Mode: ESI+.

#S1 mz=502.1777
85.0286; 11 = C4H5O2+
88.0395; 4 = C3H6NO2+
97.0286; 15 = C5H5O2+
99.0444; 5 = C5H7O2+
106.0500; 100 = C3H8NO3+
127.0391; 15 = C6H7O3+
145.0498; 10 = C6H9O4+
232.0822; 8 = C9H14NO6+
340.1246; 18 = C12H22NO10+
Ion formula probably C18H32NO15+. Class: Organooxygen compounds. Estimated probability 0.54. Retention time: 34 s.

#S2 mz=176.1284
76.0760; 9 = C3H10NO+
84.0447; 5 = C4H6NO+ loss of C4H12O2
84.0810; 32 = C5H10N+ loss of C3H8O3
87.0444; 9 = C4H7O2+ loss of C4H11NO
88.0394; 12 = C3H6NO2+ loss of C5H12O
98.0602; 11 = C5H8NO+ loss of C3H10O2
101.0598; 43 = C5H9O2+ loss of C3H9NO
106.9922; 8
112.0758; 28 = C6H10NO+ loss of C2H8O2
112.1124; 9 = C7H14N+ loss of CH2O2 + H2O
113.0711; 6
116.0709; 10 = C5H10NO2+ loss of C3H8O
125.0027; 9
130.0864; 100 = C6H12NO2+ loss of C2H6O
130.1230; 5 = C7H16NO+ loss of CH2O2
134.0450; 15
140.0712; 6
140.1070; 30 = C8H14NO+ loss of 2 H2O
158.0814; 9
158.1181; 12 = C8H16NO2+ loss of H2O
159.0765; 9
176.1286; 92 = C8H18NO3+ (precursor)
C8H18NO3+; most likely C8H17NO3 as [M+H]+. No structure assigned. Estimated probability 0.99. Retention time: 32 s.
Ranked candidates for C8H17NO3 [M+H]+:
0.26 5-(3-hydroxypropylamino)pentanoic acid, O=C(O)CCCCNCCCO
0.74 none of these

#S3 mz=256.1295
83.0606; 5 = C4H7N2+
97.0762; 7 = C5H9N2+
114.0551; 34 = C5H8NO2+
127.0503; 5 = C5H7N2O2+
127.0868; 5 = C6H11N2O+
155.0817; 100 = C7H11N2O2+
196.0722; 4 = C8H10N3O3+ loss of C3H8O
256.1301; 38 = C11H18N3O4+ (precursor)
Composition C11H18N3O4+; not identified further. Class: Carboxylic acids and derivatives. Estimated probability 0.96. Retention time: 34 s.

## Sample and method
Organism: Mus musculus
Instrument: Q Exactive
Preparation in this study: Fecal extracts analysed by untargeted LC-MS/MS on a Q Exactive.
This injection: treatment: vehicle; medium: normal chow diet; material: feces
Study: BSH diet mouse fecal QE
